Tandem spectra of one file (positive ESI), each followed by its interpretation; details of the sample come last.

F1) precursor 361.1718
+++ (over 25%): 84.081 [C5H10N+]; 86.096 [C5H12N+]; 133.061 [C4H9N2O3+]; 151.039 [C8H7O3+]; 201.123 [C9H17N2O3+]. ++ (5 to 25%): 70.065 [C4H8N+]; 72.081 [C4H10N+]; 74.024 [C2H4NO2+]; 87.055 [C3H7N2O+]; 229.118 [C10H17N2O4+].
ID: Likely formula C14H24N4O7 ([M+H]+, ion C14H25N4O7+). RT = 91 s

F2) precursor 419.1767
+++ (over 25%): 70.029 [C3H4NO+]; 71.085 [C5H11+]; 72.081 [C4H10N+]; 84.044 [C4H6NO+]; 84.081 [C5H10N+]; 86.096 [C5H12N+]; 102.055 [C4H8NO2+]; 145.061 [C5H9N2O3+]; 173.056 [C6H9N2O4+]; 302.098 [C11H16N3O7+].
ID: Likely formula C16H26N4O9 ([M+H]+, ion C16H27N4O9+). Likely class: Polypeptides. RT = 92 s

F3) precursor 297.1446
+++ (over 25%): 84.081 [C5H10N+]; 126.055 [C6H8NO2+]; 297.144 [precursor]. ++ (5 to 25%): 86.096 [C5H12N+]; 126.091 [C7H12NO+]; 130.086 [C6H12NO2+]; 192.101 [C11H14NO2+]; 255.133 [C12H19N2O4+ (C2H2O lost)]. + (up to 5%): 67.054 [C5H7+]; 85.065 [C5H9O+].
ID: Likely formula C14H20N2O5 ([M+H]+, ion C14H21N2O5+). RT = 92 s.
Structure candidates for C14H20N2O5 [M+H]+, most likely first: 10% CC(=O)NC(CCCCn1cc(O)c(=O)cc1C)C(=O)O (in silico); 7% CC(=O)NC(CCCCn1ccc(=O)c(O)c1C)C(=O)O (in silico); 83% none of these

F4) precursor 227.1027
+++ (over 25%): 70.065 [C4H8N+ pyrrolinium (proline/pyrrolidine immonium)]; 84.044 [C4H6NO+ (piece *C1CCC(=O)N1)]; 116.071 [C5H10NO2+]; 227.102 [precursor]. ++ (5 to 25%): 181.097 [C9H13N2O2+ (CH2O2 lost)]; 209.092 [C10H13N2O3+ (H2O lost)]. + (up to 5%): 56.050 [C3H6N+]; 82.065; 84.081 [C5H10N+]; 167.070.
ID: [M+H]+, C10H14N2O4, O=C1CCC(C(=O)N2CCCC2C(=O)O)N1, PyroGlu-Pro [level 2]. Belongs to Carboxylic acids and derivatives. RT = 93 s

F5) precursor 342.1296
+++ (over 25%): 70.065 [C4H8N+]; 116.071 [C5H10NO2+]. ++ (5 to 25%): 84.044 [C4H6NO+]; 88.039 [C3H6NO2+]; 110.071 [C5H8N3+]; 125.071 [C6H9N2O+]; 181.061 [C8H9N2O3+]. + (up to 5%): 84.081; 195.076 [C9H11N2O3+]; 227.065 [C9H11N2O5+].
ID: Likely formula C14H19N3O7 ([M+H]+, ion C14H20N3O7+). RT = 93 s.
Structure candidates, most likely first: 21% O=C(O)CC(NC(=O)C1CCC(=O)N1)C(=O)N1CCCC1C(=O)O as [M+H]+ (in silico); 3% Glu-Asp-Pro, NC(CCC(=O)O)C(=O)NC(CC(=O)O)C(=O)N1CCCC1C(=O)O as [M+H-H2O]+; 76% none of these

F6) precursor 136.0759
+++ (over 25%): 91.054 [C7H7+ (CH3NO lost)]. ++ (5 to 25%): 136.076 [precursor].
ID: Ion formula C8H10NO+; adduct and structure open. RT = 93 s

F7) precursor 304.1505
+++ (over 25%): 72.081 [C4H10N+]; 86.096 [C5H12N+]; 127.039 [C6H7O3+]; 128.042; 201.123 [C9H17N2O3+]. ++ (5 to 25%): 74.024 [C2H4NO2+]; 118.086 [C5H12NO2+]; 159.076 [C6H11N2O3+]; 187.071 [C7H11N2O4+]; 229.118 [C10H17N2O4+ (C2H5NO2 lost)].
ID: Likely formula C12H21N3O6 ([M+H]+, ion C12H22N3O6+). RT = 93 s

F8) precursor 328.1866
+++ (over 25%): 70.065 [C4H8N+]; 86.060 [C4H8NO+]; 231.134 [C10H19N2O4+ (C5H7NO lost)]; 310.128; 328.186 [precursor]. ++ (5 to 25%): 120.081 [C8H10N+]; 132.081 [C9H10N+]; 166.086 [C9H12NO2+]; 264.123 [C14H18NO4+ (CH8N2O lost)]; 292.118.
ID: Likely formula C15H25N3O5 ([M+H]+, ion C15H26N3O5+). RT = 94 s.
Structure candidates for C15H25N3O5 [M+H]+, most likely first: 15% CC(C)C(NC(=O)C1CC(O)CN1C(=O)C1CCCN1)C(=O)O (in silico); 85% none of these

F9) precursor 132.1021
+++ (over 25%): 86.096 [C5H12N+ (CH2O2 lost)]. ++ (5 to 25%): 57.034 [C3H5O+ (C3H9NO lost)]; 69.070 [C5H9+ (CH5NO2 lost)]; 72.937. + (up to 5%): 56.050 [C3H6N+ (C3H8O2 lost)]; 58.029; 84.044 [C4H6NO+ (C2H8O lost)]; 90.948; 113.964; 132.102 [precursor].
ID: Ion formula C6H14NO2+; adduct and structure open. Likely class: Carboxylic acids and derivatives. May be an in-source fragment. RT = 94 s

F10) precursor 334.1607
+++ (over 25%): 86.096 [C5H12N+]; 201.123 [C9H17N2O3+]. ++ (5 to 25%): 74.024 [C2H4NO2+]; 155.118 [C8H15N2O+]; 229.118 [C10H17N2O4+]. + (up to 5%): 72.081; 84.081 [C5H10N+]; 88.039 [C3H6NO2+]; 184.096 [C9H14NO3+]; 316.151 [C13H22N3O6+ (H2O lost)].
ID: Likely formula C13H23N3O7 ([M+H]+, ion C13H24N3O7+). RT = 94 s

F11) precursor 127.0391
+++ (over 25%): 109.028 [C6H5O2+ (H2O lost)]; 127.039 [precursor]. ++ (5 to 25%): 81.033 [C5H5O+ (CH2O2 lost)]; 81.070. + (up to 5%): 53.039 [C4H5+ (C2H2O3 lost)]; 82.065; 85.028 [C4H5O2+ (C2H2O lost)]; 85.065; 99.044 [C5H7O2+ (CO lost)]; 109.048.
ID: Ion formula C6H7O3+; adduct and structure open. RT = 95 s

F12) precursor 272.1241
+++ (over 25%): 70.065 [C4H8N+]; 72.081 [C4H10N+]; 99.092 [C5H11N2+]; 116.070 [C5H10NO2+]; 127.086 [C6H11N2O+]; 155.081 [C7H11N2O2+]; 197.092 [C9H13N2O3+ (C2H5NO2 lost)]. ++ (5 to 25%): 85.040 [C3H5N2O+]; 226.119 [C10H16N3O3+ (CH2O2 lost)]; 227.102 [C10H15N2O4+ (CH3NO lost)].
ID: Ion formula C11H18N3O5+; adduct and structure open. RT = 95 s

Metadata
Organism or sample type: Mus musculus
MS platform: Q Exactive
Study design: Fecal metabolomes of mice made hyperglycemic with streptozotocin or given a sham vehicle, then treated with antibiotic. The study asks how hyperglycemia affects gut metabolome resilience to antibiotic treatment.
Method: Q Exactive
Strain: C57BL/6J
Material: feces
Title: Hyperglycemic Gut Antibiotic Resilience
Keywords: amoxicillin, streptozotocin, mice, hyperglycemia
